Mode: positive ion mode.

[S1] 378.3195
55.0541 ... 19 C4H7+
73.0648 ... 100 C4H9O+
74.0681 ... 5
145.1218 ... 51 C8H17O2+
146.1256 ... 5
Result: Composition C20H44NO5+; not identified further. Observed at 490 s.
Ranked candidates: 1,6,11,16,21-pentaoxacyclopentacosane, C1CCOCCCCOCCCCOCCCCOCCCCOC1 as [M+NH4]+, p=0.49; 4-[4-[4-[4-(4-aminobutoxy)butoxy]butoxy]butoxy]butan-1-ol, NCCCCOCCCCOCCCCOCCCCOCCCCO as [M+H]+, p=0.06; other, p=0.45

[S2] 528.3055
67.0542 ... 9 C5H7+
79.0536 ... 8 C6H7+
81.0699 ... 10 C6H9+
91.0542 ... 12 C7H7+
93.0695 ... 11 C7H9+
95.0854 ... 8 C7H11+
105.0705 ... 5 C8H9+
107.0857 ... 6 C8H11+
119.0854 ... 5 C9H11+
216.0634 ... 4 C5H15NO6P+
385.2735 ... 5 C25H37O3+
387.2893 ... 100 C25H39O3+
388.2931 ... 32
528.3066 ... 8 precursor
Result: Fragments are those of a lysophosphatidylethanolamine. Mass fits LPE 22:5, C27H46NO7P, as [M+H]+. Double-bond position and branching are not determined. Observed at 503 s.

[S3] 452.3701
55.0535 ... 3 C4H7+
60.0809 ... 5 C3H10N+
69.0683 ... 3
85.0282 ... 50 C4H5O2+
86.0324 ... 3
95.0850 ... 5 C7H11+
97.1016 ... 6 C7H13+
107.0867 ... 3
109.1002 ... 5 C8H13+
313.2739 ... 11 C19H37O3+
452.3732 ... 100 precursor
Result: Composition C27H50NO4+; not identified further. Observed at 513 s.

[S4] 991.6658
104.1068 ... 29 C5H14NO+
105.1101 ... 1
184.0732 ... 27 C5H15NO4P+
185.0772 ... 1
478.3270 ... 3
496.3401 ... 100
497.3436 ... 21
498.3473 ... 3
510.3546 ... 1
991.6727 ... 48 precursor
Result: Composition C48H101N2O14P2+; not identified further. Observed at 520 s.

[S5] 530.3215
67.0543 ... 7 C5H7+
79.0547 ... 5 C6H7+
81.0697 ... 9 C6H9+
91.0543 ... 7 C7H7+
93.0699 ... 8 C7H9+
95.0853 ... 6 C7H11+
105.0696 ... 7 C8H9+
107.0858 ... 4
119.0858 ... 6 C9H11+
121.1006 ... 4
389.3051 ... 100 C25H41O3+
390.3078 ... 25
391.3120 ... 5
530.3254 ... 10 precursor
Result: Lipid: LPE 22:4 (C27H48NO7P, [M+H]+). Observed at 526 s.

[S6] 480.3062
44.0497 ... 17 C2H6N+
62.0597 ... 21 C2H8NO+
69.0694 ... 9 C5H9+
86.0963 ... 30 C5H12N+
95.0850 ... 10 C7H11+
104.1071 ... 52 C5H14NO+
124.9996 ... 19 C2H6O4P+
184.0722 ... 15 C5H15NO4P+
216.0631 ... 10 C5H15NO6P+
308.2931 ... 12 C20H38NO+
339.2891 ... 100 C21H39O3+
340.2934 ... 24
462.2979 ... 11 C23H45NO6P+ (H2O lost)
480.3099 ... 48 precursor
Result: Composition C23H47NO7P+; not identified further. Likely class: Glycerophospholipids. Observed at 530 s.

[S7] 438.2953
44.0495 ... 23
69.0703 ... 4
84.0795 ... 6
97.1008 ... 3 C7H13+
98.9840 ... 7 H4O4P+
142.0242 ... 4
155.0099 ... 10 C3H8O5P+
198.0534 ... 5
266.2841 ... 41 C18H36N+
267.2894 ... 7
284.2952 ... 19 C18H38NO+
364.2601 ... 4 C18H39NO4P+ (C3H6O2 lost)
420.2867 ... 14 C21H43NO5P+ (H2O lost)
438.2986 ... 100 precursor
Result: C21H44NO6P, [M+H]+: LPE O-16:1 or an isomer (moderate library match). Observed at 530 s.

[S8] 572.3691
60.0797 ... 4 C3H10N+
71.0732 ... 2
86.0961 ... 21 C5H12N+
98.9854 ... 4
104.1071 ... 63 C5H14NO+
105.1095 ... 3
119.0868 ... 3
125.0000 ... 18 C2H6O4P+
133.1025 ... 3
166.0619 ... 4
184.0733 ... 100 C5H15NO4P+
185.0724 ... 6
387.2883 ... 3
572.3718 ... 64 precursor
Result: Level 3: LPC 22:4 | C30H54NO7P | [M+H]+. Observed at 536 s.

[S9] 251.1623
57.0698 ... 5 C4H9+
91.0529 ... 7
105.0692 ... 5 C8H9+
119.0864 ... 16 C9H11+
147.0792 ... 10 C10H11O+
175.1114 ... 7 C12H15O+ (C3H8O2 lost)
177.0912 ... 5 C11H13O2+ (C4H10O lost)
217.1225 ... 7 C14H17O2+ (CH6O lost)
233.1544 ... 100 C15H21O2+ (H2O lost)
234.1575 ... 16
251.1658 ... 33 precursor
Result: C15H23O3+; most likely C15H22O3 as [M+H]+. No structure assigned. Observed at 540 s.
Ranked candidates for C15H22O3 [M+H]+: 3,5-ditert-butyl-2-hydroxybenzoic acid, CC(C)(C)c1cc(C(=O)O)c(O)c(C(C)(C)C)c1, p=0.08; 3,5-Di-Tert-Butyl-4-Hydroxybenzoic Acid, CC(C)(C)c1cc(C(=O)O)cc(C(C)(C)C)c1O, p=0.06; other, p=0.86

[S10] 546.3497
57.0699 ... 4 C4H9+
85.1008 ... 3 C6H13+
86.0963 ... 19 C5H12N+
104.1067 ... 84 C5H14NO+
105.1107 ... 4
146.9816 ... 27 C2H5NaO4P+
341.3051 ... 15 C21H41O3+
342.3069 ... 3
487.2787 ... 18 C23H45NaO7P+ (C3H9N lost)
488.2835 ... 3
543.3457 ... 4
543.8472 ... 4
544.3499 ... 5
546.3522 ... 100
Result: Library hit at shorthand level: LPC 18:0 | C26H54NO7P | [M+Na]+. Observed at 568 s.

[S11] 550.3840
60.0809 ... 4 C3H10N+
69.0692 ... 2
71.0715 ... 3
86.0962 ... 20 C5H12N+
97.1022 ... 2
104.1067 ... 44 C5H14NO+
105.1076 ... 4
124.9994 ... 15 C2H6O4P+
166.0620 ... 4 C5H13NO3P+
184.0731 ... 100 C5H15NO4P+
185.0763 ... 6
550.3864 ... 64 precursor
Result: LPC 20:1, C28H56NO7P, [M+H]+; lysophosphatidylcholine by its class-specific fragments. Observed at 574 s.

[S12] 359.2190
77.0389 ... 12 C6H5+
105.0329 ... 85 C7H5O+
106.0366 ... 4
109.1016 ... 3
163.0752 ... 100 C10H11O2+
164.0776 ... 11
341.2102 ... 18 C22H29O3+ (H2O lost)
342.2130 ... 8
Result: Composition C22H31O4+; not identified further. Observed at 603 s.

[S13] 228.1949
55.0540 ... 20 C4H7+
67.0544 ... 44 C5H7+
79.0540 ... 35 C6H7+
81.0701 ... 83 C6H9+
83.0851 ... 25 C6H11+
93.0699 ... 31 C7H9+
95.0853 ... 100 C7H11+
97.1013 ... 24 C7H13+
105.0332 ... 35
107.0851 ... 38 C8H11+
109.1013 ... 40 C8H13+
127.9753 ... 19
143.9589 ... 25
173.1320 ... 31
Result: Composition C13H26NO2+; not identified further. Observed at 621 s.

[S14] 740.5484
83.0837 ... 5
89.0599 ... 18 C4H9O2+
133.0856 ... 14 C6H13O3+
177.1134 ... 4
184.0735 ... 24 C9H12O4+•
185.0744 ... 9
309.2784 ... 100 C20H37O2+
310.2818 ... 15
337.1066 ... 5
740.5532 ... 47 precursor
Result: C38H78NO12+; most likely C38H74O12 as [M+NH4]+. No structure assigned. Observed at 637 s.
Ranked candidates for C38H74O12 [M+NH4]+: CCCCCCCCC=CCCCCCCCC(=O)OCCOCCOCCOCCOCCOCCOCCOCCOCCOCCO (in silico), p=0.22; other, p=0.78

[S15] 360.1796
46.0650 ... 6
77.0386 ... 5 C6H5+
91.0543 ... 1
95.0497 ... 2
105.0334 ... 78 C7H5O+
106.0365 ... 6
106.0655 ... 1
116.0521 ... 1
163.0754 ... 100 C10H11O2+
164.0788 ... 10
165.0813 ... 1
360.1800 ... 1 precursor
Result: Composition C20H26NO5+; not identified further. Observed at 703 s.

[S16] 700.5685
252.2679 ... 12 C17H34N+
253.2717 ... 2
256.2633 ... 2
264.2682 ... 100 C18H34N+
265.2718 ... 16
282.2798 ... 17 C18H36NO+
283.2831 ... 3
502.4980 ... 2
520.5079 ... 15 C34H66NO2+
521.5123 ... 7
538.5186 ... 4 C34H68NO3+
682.5620 ... 18 C40H76NO7+ (H2O lost)
683.5639 ... 10
684.5704 ... 2
Result: hexosylceramide; HexCer 18:1;O2/16:0; C40H77NO8; [M+H]+. Observed at 723 s.

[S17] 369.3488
67.0542 ... 15 C5H7+
81.0697 ... 23 C6H9+
93.0700 ... 19 C7H9+
95.0852 ... 32 C7H11+
105.0700 ... 32 C8H9+
107.0854 ... 15 C8H11+
109.1009 ... 28 C8H13+
119.0855 ... 19 C9H11+
133.1010 ... 14 C10H13+
135.1164 ... 23 C10H15+
147.1165 ... 49 C11H15+
161.1321 ... 32 C12H17+
175.1474 ... 18 C13H19+
369.3507 ... 100 precursor
Result: Composition C27H45+; not identified further. Observed at 737 s.

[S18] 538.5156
56.0493 ... 3
57.0704 ... 2
67.0547 ... 3
82.0655 ... 6 C5H8N+
107.0854 ... 2
252.2678 ... 9 C17H34N+
253.2722 ... 3
264.2680 ... 100 C18H34N+
265.2719 ... 15
282.2784 ... 10 C18H36NO+
502.4978 ... 6 C34H64NO+ (2 H2O lost)
503.5016 ... 4
520.5089 ... 42 C34H66NO2+ (H2O lost)
521.5110 ... 13
Result: Head-group and chain ions give ceramide: Cer 18:1;O2/16:0, C34H67NO3, [M+H]+. Observed at 763 s.

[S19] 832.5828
86.0957 ... 8 C5H12N+
119.0853 ... 2
124.9991 ... 2
146.9812 ... 22
184.0730 ... 100 C5H15NO4P+
185.0752 ... 3
627.5359 ... 2
647.5001 ... 3
648.5033 ... 2
649.5123 ... 5
650.5272 ... 3
773.5070 ... 2
830.5699 ... 5
832.5845 ... 22 precursor
Result: C48H83NO8P+; most likely C48H82NO8P as [M+H]+. No structure assigned. Observed at 793 s.

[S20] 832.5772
86.0958 ... 24 C5H12N+
124.9989 ... 4
146.9816 ... 93 C2H5NaO4P+
147.9838 ... 4
184.0734 ... 100
341.3048 ... 7 C21H41O3+
647.5043 ... 6 C43H67O4+
649.5184 ... 38
650.5197 ... 15
651.5322 ... 3
773.5109 ... 9 C43H75NaO8P+ (C3H9N lost)
775.5251 ... 4
830.5660 ... 9
832.5837 ... 74 precursor
Result: Composition C46H84NNaO8P+; not identified further. Observed at 868 s.

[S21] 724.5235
91.0540 ... 14 C7H7+
93.0697 ... 14 C7H9+
95.0847 ... 18 C7H11+
105.0699 ... 13 C8H9+
107.0853 ... 13 C8H11+
121.1011 ... 15 C9H13+
203.1793 ... 17 C15H23+
266.2852 ... 19 C18H36N+
361.2729 ... 58 C23H37O3+
362.2766 ... 17
364.2602 ... 47 C18H39NO4P+
484.2832 ... 14 C25H43NO6P+
583.5088 ... 21 C39H67O3+
724.5276 ... 100 precursor
Result: Composition C41H75NO7P+; not identified further. Observed at 871 s.

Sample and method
Sample origin: Mus musculus
MS platform: impact II
This injection: method: reversed-phase C18, positive mode, Impact II QTOF
Study: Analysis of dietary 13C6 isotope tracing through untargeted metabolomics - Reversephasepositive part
Keywords: Kidney
